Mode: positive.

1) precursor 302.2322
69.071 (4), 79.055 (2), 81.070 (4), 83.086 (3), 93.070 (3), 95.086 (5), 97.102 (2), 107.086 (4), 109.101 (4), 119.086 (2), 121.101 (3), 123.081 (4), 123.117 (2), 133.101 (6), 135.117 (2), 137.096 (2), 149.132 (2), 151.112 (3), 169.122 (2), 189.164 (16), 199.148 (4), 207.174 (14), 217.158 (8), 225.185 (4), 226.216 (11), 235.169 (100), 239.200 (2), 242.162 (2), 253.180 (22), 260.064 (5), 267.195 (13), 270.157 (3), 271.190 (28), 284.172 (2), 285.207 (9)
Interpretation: Likely formula C16H28O4 ([M+NH4]+, ion C16H32NO4+). Estimated probability 0.99. Retention 9.3 min.
Assigned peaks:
  81.070 C6H9+
  95.086 C7H11+
  123.081 C8H11O+
  133.101 C10H13+
  189.164 C14H21+
  207.174 C14H23O+ loss of C2H9NO3
  226.216 C14H28NO+ loss of C2H4O3
  235.169 C15H23O2+ loss of CH9NO2
  253.180 C15H25O3+ loss of CH7NO
  285.207 C16H29O4+ loss of NH3

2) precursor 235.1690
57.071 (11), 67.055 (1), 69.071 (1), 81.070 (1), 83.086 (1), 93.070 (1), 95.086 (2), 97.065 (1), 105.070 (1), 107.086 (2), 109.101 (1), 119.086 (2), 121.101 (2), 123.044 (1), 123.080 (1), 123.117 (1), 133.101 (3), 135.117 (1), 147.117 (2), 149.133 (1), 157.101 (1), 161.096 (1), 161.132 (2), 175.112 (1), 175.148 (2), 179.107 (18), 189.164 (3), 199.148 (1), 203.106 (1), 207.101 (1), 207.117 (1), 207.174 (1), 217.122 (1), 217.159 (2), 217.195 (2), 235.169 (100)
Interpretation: Likely formula C15H22O2 ([M+H]+, ion C15H23O2+). Estimated probability 0.91. Retention 9.6 min.
Structure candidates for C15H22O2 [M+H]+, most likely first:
  3,5-Ditert-butyl-4-hydroxybenzaldehyde, CC(C)(C)c1cc(C=O)cc(C(C)(C)C)c1O (16%)
  3,5-Di-tert-butylsalicylaldehyde, CC(C)(C)c1cc(C=O)c(O)c(C(C)(C)C)c1 (4%)
  other (80%)
Assigned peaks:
  57.071 C4H9+
  81.070 C6H9+
  83.086 C6H11+
  93.070 C7H9+
  95.086 C7H11+
  105.070 C8H9+
  107.086 C8H11+
  109.101 C8H13+
  119.086 C9H11+
  121.101 C9H13+
  123.044 C7H7O2+
  123.080 C8H11O+
  123.117 C9H15+
  133.101 C10H13+
  135.117 C10H15+
  147.117 C11H15+ loss of C4H8O2
  161.096 C11H13O+ loss of C4H10O
  161.132 C12H17+ loss of C3H6O2
  175.112 C12H15O+ loss of C3H8O
  175.148 C13H19+ loss of C2H4O2
  179.107 C11H15O2+ loss of C4H8
  189.164 C14H21+ loss of CH2O2
  207.174 C14H23O+ loss of CO
  217.159 C15H21O+ loss of H2O
  235.169 C15H23O2+ (precursor)

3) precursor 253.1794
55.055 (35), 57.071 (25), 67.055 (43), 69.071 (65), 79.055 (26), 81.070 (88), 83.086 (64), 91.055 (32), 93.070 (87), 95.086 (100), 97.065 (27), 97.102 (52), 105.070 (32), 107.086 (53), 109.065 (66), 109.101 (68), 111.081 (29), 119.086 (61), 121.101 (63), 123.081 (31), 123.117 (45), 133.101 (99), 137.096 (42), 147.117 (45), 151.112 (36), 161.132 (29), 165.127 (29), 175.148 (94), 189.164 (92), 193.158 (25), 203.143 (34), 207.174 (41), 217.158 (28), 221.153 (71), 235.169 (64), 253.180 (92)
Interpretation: The ion is C15H25O3+. Estimated probability 1.00. Retention 9.5 min.
Assigned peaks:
  55.055 C4H7+
  57.071 C4H9+
  67.055 C5H7+
  69.071 C5H9+
  79.055 C6H7+
  81.070 C6H9+
  83.086 C6H11+
  91.055 C7H7+
  93.070 C7H9+
  95.086 C7H11+
  97.065 C6H9O+
  97.102 C7H13+
  105.070 C8H9+
  107.086 C8H11+
  109.065 C7H9O+
  109.101 C8H13+
  111.081 C7H11O+
  119.086 C9H11+
  121.101 C9H13+
  123.081 C8H11O+
  123.117 C9H15+
  133.101 C10H13+
  137.096 C9H13O+
  147.117 C11H15+
  151.112 C10H15O+
  161.132 C12H17+ loss of C3H8O3
  165.127 C11H17O+ loss of C4H8O2
  175.148 C13H19+ loss of C2H6O3
  189.164 C14H21+ loss of CH2O2 + H2O
  193.158 C13H21O+ loss of C2H4O2
  203.143 C14H19O+ loss of CH6O2
  207.174 C14H23O+ loss of CH2O2
  217.158 C15H21O+ loss of 2 H2O
  221.153 C14H21O2+ loss of CH4O
  235.169 C15H23O2+ loss of H2O
  253.180 C15H25O3+ (precursor)

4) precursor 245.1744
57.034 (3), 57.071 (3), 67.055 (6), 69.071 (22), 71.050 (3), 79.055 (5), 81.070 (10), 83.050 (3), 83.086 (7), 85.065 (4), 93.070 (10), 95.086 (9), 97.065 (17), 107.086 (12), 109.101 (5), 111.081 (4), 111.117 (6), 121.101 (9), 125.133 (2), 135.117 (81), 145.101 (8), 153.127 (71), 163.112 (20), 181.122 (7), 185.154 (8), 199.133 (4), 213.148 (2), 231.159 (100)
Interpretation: Likely formula C13H24O4 ([M+H]+, ion C13H25O4+). Class: Fatty Acyls. Estimated probability 1.00. Retention 9.3 min.
Structure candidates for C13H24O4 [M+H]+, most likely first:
  Dimethyl undecanedioate, COC(=O)CCCCCCCCCC(=O)OC (14%)
  12-methoxy-12-oxododecanoic acid, COC(=O)CCCCCCCCCCC(=O)O (4%)
  other (82%)
Assigned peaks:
  67.055 C5H7+
  69.071 C5H9+
  79.055 C6H7+
  81.070 C6H9+
  83.086 C6H11+
  85.065 C5H9O+
  93.070 C7H9+
  95.086 C7H11+
  97.065 C6H9O+
  107.086 C8H11+
  109.101 C8H13+
  111.081 C7H11O+
  111.117 C8H15+
  121.101 C9H13+
  135.117 C10H15+
  145.101 C11H13+
  153.127 C10H17O+ loss of C3H8O3
  163.112 C11H15O+ loss of C2H10O3
  181.122 C11H17O2+ loss of C2H8O2
  185.154 C11H21O2+ loss of C2H4O2
  231.159 C12H23O4+ loss of CH2

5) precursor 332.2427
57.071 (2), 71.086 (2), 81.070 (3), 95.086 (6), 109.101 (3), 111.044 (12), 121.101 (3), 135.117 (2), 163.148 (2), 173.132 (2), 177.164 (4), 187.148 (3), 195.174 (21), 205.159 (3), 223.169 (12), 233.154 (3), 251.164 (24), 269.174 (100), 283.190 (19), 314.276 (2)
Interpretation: Likely formula C17H30O5 ([M+NH4]+, ion C17H34NO5+). Estimated probability 0.98. Retention 9.5 min.
Assigned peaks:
  95.086 C7H11+
  111.044 C6H7O2+
  195.174 C13H23O+
  223.169 C14H23O2+
  269.174 C15H25O4+ loss of C2H9NO
  283.190 C16H27O4+ loss of CH7NO

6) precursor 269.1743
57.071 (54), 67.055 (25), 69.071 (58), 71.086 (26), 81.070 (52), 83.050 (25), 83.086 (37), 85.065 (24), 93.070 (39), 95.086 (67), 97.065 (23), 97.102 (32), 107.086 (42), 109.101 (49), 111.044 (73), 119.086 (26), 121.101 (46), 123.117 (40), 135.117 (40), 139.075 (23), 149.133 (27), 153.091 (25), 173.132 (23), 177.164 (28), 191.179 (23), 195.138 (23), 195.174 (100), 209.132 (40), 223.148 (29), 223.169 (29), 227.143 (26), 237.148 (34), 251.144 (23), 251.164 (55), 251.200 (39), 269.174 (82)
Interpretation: The ion is C15H25O4+. Estimated probability 0.99. Retention 9.6 min.
Assigned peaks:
  57.071 C4H9+
  67.055 C5H7+
  69.071 C5H9+
  71.086 C5H11+
  81.070 C6H9+
  83.050 C5H7O+
  83.086 C6H11+
  85.065 C5H9O+
  93.070 C7H9+
  95.086 C7H11+
  97.065 C6H9O+
  97.102 C7H13+
  107.086 C8H11+
  109.101 C8H13+
  111.044 C6H7O2+
  119.086 C9H11+
  121.101 C9H13+
  123.117 C9H15+
  135.117 C10H15+
  139.075 C8H11O2+
  149.133 C11H17+
  153.091 C9H13O2+
  173.132 C13H17+ loss of C2H8O4
  177.164 C13H21+ loss of C2H4O4
  191.179 C14H23+ loss of CH2O4
  195.138 C12H19O2+ loss of C3H6O2
  195.174 C13H23O+ loss of C2H2O3
  223.169 C14H23O2+ loss of CH2O2
  237.148 C14H21O3+ loss of CH4O
  269.174 C15H25O4+ (precursor)

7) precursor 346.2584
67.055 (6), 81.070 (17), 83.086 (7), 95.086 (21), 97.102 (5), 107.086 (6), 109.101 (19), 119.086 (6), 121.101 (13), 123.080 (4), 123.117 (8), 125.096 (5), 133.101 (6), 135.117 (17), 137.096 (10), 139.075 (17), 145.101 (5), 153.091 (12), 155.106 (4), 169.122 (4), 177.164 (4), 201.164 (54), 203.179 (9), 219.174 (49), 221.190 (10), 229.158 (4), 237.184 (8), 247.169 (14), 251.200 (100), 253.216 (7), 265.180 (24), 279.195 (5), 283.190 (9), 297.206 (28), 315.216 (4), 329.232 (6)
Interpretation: Likely formula C18H32O5 ([M+NH4]+, ion C18H36NO5+). Estimated probability 0.99. Retention 9.5 min.
Assigned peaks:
  67.055 C5H7+
  81.070 C6H9+
  83.086 C6H11+
  95.086 C7H11+
  97.102 C7H13+
  107.086 C8H11+
  109.101 C8H13+
  119.086 C9H11+
  121.101 C9H13+
  123.117 C9H15+
  125.096 C8H13O+
  133.101 C10H13+
  135.117 C10H15+
  137.096 C9H13O+
  139.075 C8H11O2+
  145.101 C11H13+
  153.091 C9H13O2+
  155.106 C9H15O2+
  201.164 C15H21+
  203.179 C15H23+
  219.174 C15H23O+
  221.190 C15H25O+
  247.169 C16H23O2+ loss of C2H13NO3
  251.200 C16H27O2+ loss of C2H9NO3
  253.216 C16H29O2+ loss of C2H7NO3
  265.180 C16H25O3+ loss of C2H11NO2
  283.190 C16H27O4+ loss of C2H9NO
  297.206 C17H29O4+ loss of CH7NO

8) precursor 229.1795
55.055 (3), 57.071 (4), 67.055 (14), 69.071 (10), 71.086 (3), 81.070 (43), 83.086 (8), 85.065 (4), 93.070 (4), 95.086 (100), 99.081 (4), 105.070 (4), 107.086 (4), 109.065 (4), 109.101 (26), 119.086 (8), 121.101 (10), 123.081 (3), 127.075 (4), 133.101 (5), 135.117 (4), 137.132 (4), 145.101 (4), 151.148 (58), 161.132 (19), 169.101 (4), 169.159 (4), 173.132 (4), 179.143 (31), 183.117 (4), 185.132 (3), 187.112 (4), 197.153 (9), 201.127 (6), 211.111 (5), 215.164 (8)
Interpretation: Likely formula C13H24O3 ([M+H]+, ion C13H25O3+). Estimated probability 0.96. Retention 9.3 min.
Assigned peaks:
  67.055 C5H7+
  69.071 C5H9+
  81.070 C6H9+
  83.086 C6H11+
  95.086 C7H11+
  99.081 C6H11O+
  105.070 C8H9+
  109.065 C7H9O+
  109.101 C8H13+
  119.086 C9H11+
  121.101 C9H13+
  133.101 C10H13+ loss of C3H12O3
  135.117 C10H15+ loss of C3H10O3
  151.148 C11H19+ loss of C2H6O3
  161.132 C12H17+ loss of CH8O3
  169.159 C11H21O+ loss of C2H4O2
  179.143 C12H19O+ loss of CH6O2
  197.153 C12H21O2+ loss of CH4O
  215.164 C12H23O3+ loss of CH2

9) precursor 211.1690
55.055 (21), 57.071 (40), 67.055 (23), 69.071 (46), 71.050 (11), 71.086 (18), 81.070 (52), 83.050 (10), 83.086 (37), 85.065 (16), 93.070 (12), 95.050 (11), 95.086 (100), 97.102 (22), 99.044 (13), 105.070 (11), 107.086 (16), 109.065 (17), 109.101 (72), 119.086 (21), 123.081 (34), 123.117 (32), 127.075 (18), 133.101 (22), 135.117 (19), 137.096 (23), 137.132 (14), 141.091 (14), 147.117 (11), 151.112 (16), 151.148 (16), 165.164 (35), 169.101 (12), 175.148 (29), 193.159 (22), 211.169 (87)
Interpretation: The ion is C13H23O2+. Estimated probability 1.00. Retention 9.3 min.
Assigned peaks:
  55.055 C4H7+
  57.071 C4H9+
  67.055 C5H7+
  69.071 C5H9+
  71.050 C4H7O+
  71.086 C5H11+
  81.070 C6H9+
  83.050 C5H7O+
  83.086 C6H11+
  85.065 C5H9O+
  93.070 C7H9+
  95.050 C6H7O+
  95.086 C7H11+
  97.102 C7H13+
  99.044 C5H7O2+
  105.070 C8H9+
  107.086 C8H11+
  109.065 C7H9O+
  109.101 C8H13+
  123.081 C8H11O+ loss of C5H12O
  123.117 C9H15+ loss of C4H8O2
  127.075 C7H11O2+ loss of C6H12
  133.101 C10H13+ loss of C3H10O2
  135.117 C10H15+ loss of C3H8O2
  137.096 C9H13O+ loss of C4H10O
  137.132 C10H17+ loss of C3H6O2
  141.091 C8H13O2+ loss of C5H10
  147.117 C11H15+ loss of C2H8O2
  151.112 C10H15O+ loss of C3H8O
  151.148 C11H19+ loss of C2H4O2
  165.164 C12H21+ loss of CH2O2
  175.148 C13H19+ loss of 2 H2O
  193.159 C13H21O+ loss of H2O
  211.169 C13H23O2+ (precursor)

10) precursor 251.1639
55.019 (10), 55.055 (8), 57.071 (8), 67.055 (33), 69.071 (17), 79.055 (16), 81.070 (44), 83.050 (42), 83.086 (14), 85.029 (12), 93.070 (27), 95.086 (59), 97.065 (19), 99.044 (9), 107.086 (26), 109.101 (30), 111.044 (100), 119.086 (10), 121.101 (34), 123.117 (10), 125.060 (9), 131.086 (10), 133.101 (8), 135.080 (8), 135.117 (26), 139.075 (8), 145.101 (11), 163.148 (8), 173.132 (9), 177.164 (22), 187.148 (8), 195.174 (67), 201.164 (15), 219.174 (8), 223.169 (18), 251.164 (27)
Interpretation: The ion is C15H23O3+. Estimated probability 1.00. Retention 9.5 min.
Assigned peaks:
  55.019 C3H3O+
  55.055 C4H7+
  57.071 C4H9+
  67.055 C5H7+
  69.071 C5H9+
  79.055 C6H7+
  81.070 C6H9+
  83.050 C5H7O+
  83.086 C6H11+
  85.029 C4H5O2+
  93.070 C7H9+
  95.086 C7H11+
  97.065 C6H9O+
  99.044 C5H7O2+
  107.086 C8H11+
  109.101 C8H13+
  111.044 C6H7O2+
  119.086 C9H11+
  121.101 C9H13+
  123.117 C9H15+
  125.060 C7H9O2+
  131.086 C10H11+
  133.101 C10H13+
  135.080 C9H11O+
  135.117 C10H15+
  139.075 C8H11O2+
  145.101 C11H13+
  163.148 C12H19+ loss of C3H4O3
  173.132 C13H17+ loss of C2H6O3
  177.164 C13H21+ loss of C2H2O3
  187.148 C14H19+ loss of CH2O2 + H2O
  195.174 C13H23O+ loss of C2O2
  223.169 C14H23O2+ loss of CO
  251.164 C15H23O3+ (precursor)

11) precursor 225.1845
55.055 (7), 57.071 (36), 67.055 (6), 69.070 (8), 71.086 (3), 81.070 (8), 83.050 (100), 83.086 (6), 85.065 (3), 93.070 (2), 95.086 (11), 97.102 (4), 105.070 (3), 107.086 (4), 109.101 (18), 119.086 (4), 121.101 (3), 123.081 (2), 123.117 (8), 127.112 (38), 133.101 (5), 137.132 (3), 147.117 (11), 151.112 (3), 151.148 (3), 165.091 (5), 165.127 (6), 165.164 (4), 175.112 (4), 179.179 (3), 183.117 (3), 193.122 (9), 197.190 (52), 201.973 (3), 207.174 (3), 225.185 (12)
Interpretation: The ion is C14H25O2+. Estimated probability 1.00. Retention 9.4 min.
Assigned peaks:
  55.055 C4H7+
  57.071 C4H9+
  67.055 C5H7+
  69.070 C5H9+
  81.070 C6H9+
  83.050 C5H7O+
  83.086 C6H11+
  95.086 C7H11+
  107.086 C8H11+
  109.101 C8H13+
  119.086 C9H11+
  123.117 C9H15+
  127.112 C8H15O+ loss of C6H10O
  147.117 C11H15+ loss of C3H10O2
  165.127 C11H17O+ loss of C3H8O
  165.164 C12H21+ loss of C2H4O2
  197.190 C13H25O+ loss of CO
  225.185 C14H25O2+ (precursor)

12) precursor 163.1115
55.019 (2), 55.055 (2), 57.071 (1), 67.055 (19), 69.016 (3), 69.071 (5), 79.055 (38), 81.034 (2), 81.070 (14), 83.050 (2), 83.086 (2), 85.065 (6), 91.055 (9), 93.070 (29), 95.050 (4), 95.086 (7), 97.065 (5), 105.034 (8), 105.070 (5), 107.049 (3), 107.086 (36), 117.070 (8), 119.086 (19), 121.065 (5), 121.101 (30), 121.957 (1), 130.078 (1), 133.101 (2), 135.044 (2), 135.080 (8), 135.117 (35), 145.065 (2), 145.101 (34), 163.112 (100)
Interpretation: The ion is C11H15O+. Possibly formed in the source. Estimated probability 1.00. Retention 9.4 min.
Assigned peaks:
  55.019 C3H3O+
  55.055 C4H7+
  67.055 C5H7+ loss of C6H8O
  69.071 C5H9+ loss of C6H6O
  79.055 C6H7+ loss of C5H8O
  81.034 C5H5O+ loss of C6H10
  81.070 C6H9+ loss of C5H6O
  83.050 C5H7O+ loss of C6H8
  83.086 C6H11+ loss of C5H4O
  85.065 C5H9O+ loss of C6H6
  91.055 C7H7+ loss of C4H8O
  93.070 C7H9+ loss of C4H6O
  95.050 C6H7O+ loss of C5H8
  95.086 C7H11+ loss of C4H4O
  97.065 C6H9O+ loss of C5H6
  105.034 C7H5O+ loss of C4H10
  105.070 C8H9+ loss of C3H6O
  107.049 C7H7O+ loss of C4H8
  107.086 C8H11+ loss of C3H4O
  117.070 C9H9+ loss of C2H6O
  119.086 C9H11+ loss of C2H4O
  121.065 C8H9O+ loss of C3H6
  121.101 C9H13+ loss of C2H2O
  135.080 C9H11O+ loss of C2H4
  135.117 C10H15+ loss of CO
  145.101 C11H13+ loss of H2O
  163.112 C11H15O+ (precursor)

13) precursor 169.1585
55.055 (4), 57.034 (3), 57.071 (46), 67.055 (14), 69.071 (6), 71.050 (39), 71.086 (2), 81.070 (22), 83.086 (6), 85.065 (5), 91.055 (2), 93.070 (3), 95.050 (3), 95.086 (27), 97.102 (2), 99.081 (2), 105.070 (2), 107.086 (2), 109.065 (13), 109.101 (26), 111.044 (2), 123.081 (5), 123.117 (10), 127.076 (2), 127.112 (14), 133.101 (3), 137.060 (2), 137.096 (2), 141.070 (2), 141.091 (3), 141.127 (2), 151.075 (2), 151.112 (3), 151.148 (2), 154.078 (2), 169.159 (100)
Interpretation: The ion is C11H21O+. Possibly formed in the source. Estimated probability 1.00. Retention 9.6 min.
Assigned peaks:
  55.055 C4H7+
  57.034 C3H5O+
  57.071 C4H9+
  67.055 C5H7+
  69.071 C5H9+
  71.050 C4H7O+ loss of C7H14
  71.086 C5H11+ loss of C6H10O
  81.070 C6H9+ loss of C5H12O
  83.086 C6H11+ loss of C5H10O
  85.065 C5H9O+ loss of C6H12
  95.086 C7H11+ loss of C4H10O
  107.086 C8H11+ loss of C3H10O
  109.101 C8H13+ loss of C3H8O
  123.117 C9H15+ loss of C2H6O
  127.112 C8H15O+ loss of C3H6
  151.148 C11H19+ loss of H2O
  169.159 C11H21O+ (precursor)

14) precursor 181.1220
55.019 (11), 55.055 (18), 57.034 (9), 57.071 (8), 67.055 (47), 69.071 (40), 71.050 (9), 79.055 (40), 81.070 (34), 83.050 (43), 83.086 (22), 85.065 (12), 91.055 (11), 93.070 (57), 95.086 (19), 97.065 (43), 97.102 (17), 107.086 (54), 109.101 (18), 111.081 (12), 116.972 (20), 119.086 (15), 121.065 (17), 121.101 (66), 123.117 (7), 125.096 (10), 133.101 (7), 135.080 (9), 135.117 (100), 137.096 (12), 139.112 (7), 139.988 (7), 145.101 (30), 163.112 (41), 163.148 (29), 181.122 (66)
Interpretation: The ion is C11H17O2+. Estimated probability 1.00. Retention 9.4 min.
Assigned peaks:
  55.019 C3H3O+
  55.055 C4H7+
  57.034 C3H5O+
  57.071 C4H9+
  67.055 C5H7+
  69.071 C5H9+
  71.050 C4H7O+
  79.055 C6H7+
  81.070 C6H9+
  83.050 C5H7O+ loss of C6H10O
  83.086 C6H11+ loss of C5H6O2
  85.065 C5H9O+ loss of C6H8O
  91.055 C7H7+ loss of C4H10O2
  93.070 C7H9+ loss of C4H8O2
  95.086 C7H11+ loss of C4H6O2
  97.065 C6H9O+ loss of C5H8O
  97.102 C7H13+ loss of C4H4O2
  107.086 C8H11+ loss of C3H6O2
  109.101 C8H13+ loss of C3H4O2
  111.081 C7H11O+ loss of C4H6O
  119.086 C9H11+ loss of C2H6O2
  121.065 C8H9O+ loss of C3H8O
  121.101 C9H13+ loss of C2H4O2
  123.117 C9H15+ loss of C2H2O2
  125.096 C8H13O+ loss of C3H4O
  133.101 C10H13+ loss of CH4O2
  135.080 C9H11O+ loss of C2H6O
  135.117 C10H15+ loss of CH2O2
  137.096 C9H13O+ loss of C2H4O
  139.112 C9H15O+ loss of C2H2O
  145.101 C11H13+ loss of 2 H2O
  163.112 C11H15O+ loss of H2O
  181.122 C11H17O2+ (precursor)

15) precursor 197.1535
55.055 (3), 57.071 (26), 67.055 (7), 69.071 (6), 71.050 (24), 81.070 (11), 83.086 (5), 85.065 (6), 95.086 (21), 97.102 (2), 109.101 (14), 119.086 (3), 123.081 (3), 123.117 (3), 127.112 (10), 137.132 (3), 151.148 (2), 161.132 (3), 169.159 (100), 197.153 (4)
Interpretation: The ion is C12H21O2+. Possibly formed in the source. Estimated probability 1.00. Retention 9.5 min.
Assigned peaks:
  57.071 C4H9+
  67.055 C5H7+
  69.071 C5H9+
  71.050 C4H7O+
  81.070 C6H9+
  83.086 C6H11+
  85.065 C5H9O+
  95.086 C7H11+
  109.101 C8H13+ loss of C4H8O2
  127.112 C8H15O+ loss of C4H6O
  169.159 C11H21O+ loss of CO
  197.153 C12H21O2+ (precursor)

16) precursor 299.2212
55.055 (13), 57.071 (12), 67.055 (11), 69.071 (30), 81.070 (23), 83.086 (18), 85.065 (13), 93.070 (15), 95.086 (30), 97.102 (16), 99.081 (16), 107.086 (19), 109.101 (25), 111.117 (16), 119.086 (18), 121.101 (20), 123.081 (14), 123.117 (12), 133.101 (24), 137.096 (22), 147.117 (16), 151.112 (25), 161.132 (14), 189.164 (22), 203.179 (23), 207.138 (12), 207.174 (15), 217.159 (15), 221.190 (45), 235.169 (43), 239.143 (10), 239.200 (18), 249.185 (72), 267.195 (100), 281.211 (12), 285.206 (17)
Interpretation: Likely formula C17H30O4 ([M+H]+, ion C17H31O4+). Estimated probability 0.95. Retention 9.4 min.
Assigned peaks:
  55.055 C4H7+
  57.071 C4H9+
  67.055 C5H7+
  69.071 C5H9+
  81.070 C6H9+
  83.086 C6H11+
  85.065 C5H9O+
  93.070 C7H9+
  95.086 C7H11+
  97.102 C7H13+
  99.081 C6H11O+
  107.086 C8H11+
  109.101 C8H13+
  111.117 C8H15+
  119.086 C9H11+
  121.101 C9H13+
  123.081 C8H11O+
  123.117 C9H15+
  133.101 C10H13+
  137.096 C9H13O+
  147.117 C11H15+
  151.112 C10H15O+
  161.132 C12H17+
  189.164 C14H21+
  203.179 C15H23+ loss of C2H8O4
  207.174 C14H23O+ loss of C3H8O3
  217.159 C15H21O+ loss of C2H10O3
  221.190 C15H25O+ loss of C2H6O3
  235.169 C15H23O2+ loss of C2H8O2
  239.200 C15H27O2+ loss of C2H4O2
  249.185 C16H25O2+ loss of CH6O2
  267.195 C16H27O3+ loss of CH4O
  281.211 C17H29O3+ loss of H2O
  285.206 C16H29O4+ loss of CH2

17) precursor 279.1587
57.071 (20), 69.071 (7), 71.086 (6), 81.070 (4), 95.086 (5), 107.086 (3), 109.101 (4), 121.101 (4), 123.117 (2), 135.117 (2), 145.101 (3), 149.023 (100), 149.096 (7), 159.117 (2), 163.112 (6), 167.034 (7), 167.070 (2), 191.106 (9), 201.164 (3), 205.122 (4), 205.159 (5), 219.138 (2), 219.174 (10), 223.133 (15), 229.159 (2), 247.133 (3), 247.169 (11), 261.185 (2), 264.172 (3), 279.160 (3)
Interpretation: Likely formula C16H22O4 ([M+H]+, ion C16H23O4+). Class: Benzene and substituted derivatives. Estimated probability 1.00. Retention 9.4 min.
Structure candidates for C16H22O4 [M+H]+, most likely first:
  MEHP, CCCCC(CC)COC(=O)c1ccccc1C(=O)O (27%)
  Dibutyl phthalate, CCCCOC(=O)c1ccccc1C(=O)OCCCC (16%)
  Octyl hydrogen phthalate, CCCCCCCCOC(=O)c1ccccc1C(=O)O (14%)
  Diisobutyl phthalate, CC(C)COC(=O)c1ccccc1C(=O)OCC(C)C (10%)
  2-octan-2-yloxycarbonylbenzoic acid, CCCCCCC(C)OC(=O)c1ccccc1C(=O)O (3%)
  other (30%)
Assigned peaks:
  57.071 C4H9+
  69.071 C5H9+
  71.086 C5H11+
  95.086 C7H11+
  109.101 C8H13+
  149.023 C8H5O3+
  149.096 C10H13O+
  163.112 C11H15O+
  167.034 C8H7O4+
  191.106 C12H15O2+ loss of C4H8O2
  205.159 C14H21O+ loss of C2H2O3
  223.133 C13H19O3+ loss of C3H4O
  279.160 C16H23O4+ (precursor)

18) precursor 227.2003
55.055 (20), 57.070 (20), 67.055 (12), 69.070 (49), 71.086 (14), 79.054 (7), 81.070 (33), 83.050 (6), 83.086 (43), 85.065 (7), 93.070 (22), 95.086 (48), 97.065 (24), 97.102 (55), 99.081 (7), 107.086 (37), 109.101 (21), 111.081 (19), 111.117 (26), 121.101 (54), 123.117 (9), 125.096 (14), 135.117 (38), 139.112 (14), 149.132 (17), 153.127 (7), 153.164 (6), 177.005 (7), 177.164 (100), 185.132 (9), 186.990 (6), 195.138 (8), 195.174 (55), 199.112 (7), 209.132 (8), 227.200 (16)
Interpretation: The ion is C14H27O2+. Class: Fatty Acyls. Estimated probability 1.00. Retention 9.3 min.
Assigned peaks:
  55.055 C4H7+
  57.070 C4H9+
  67.055 C5H7+
  69.070 C5H9+
  71.086 C5H11+
  79.054 C6H7+
  81.070 C6H9+
  83.050 C5H7O+
  83.086 C6H11+
  85.065 C5H9O+
  93.070 C7H9+
  95.086 C7H11+
  97.065 C6H9O+
  97.102 C7H13+
  99.081 C6H11O+
  107.086 C8H11+
  109.101 C8H13+
  111.081 C7H11O+
  111.117 C8H15+
  121.101 C9H13+
  123.117 C9H15+
  125.096 C8H13O+
  139.112 C9H15O+ loss of C5H12O
  149.132 C11H17+ loss of C3H10O2
  153.127 C10H17O+ loss of C4H10O
  153.164 C11H21+ loss of C3H6O2
  177.164 C13H21+ loss of CH6O2
  195.174 C13H23O+ loss of CH4O
  227.200 C14H27O2+ (precursor)

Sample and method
Source given for the study: environmental samples
MS platform: QExactive+
Sample metadata: treatment: DOM plus low algal extract (5 ug); material: seawater DOM extract (SPE PPL) mixed with algal extract
Title: DOM LCMS Interlab Ring Trial - Lab 9
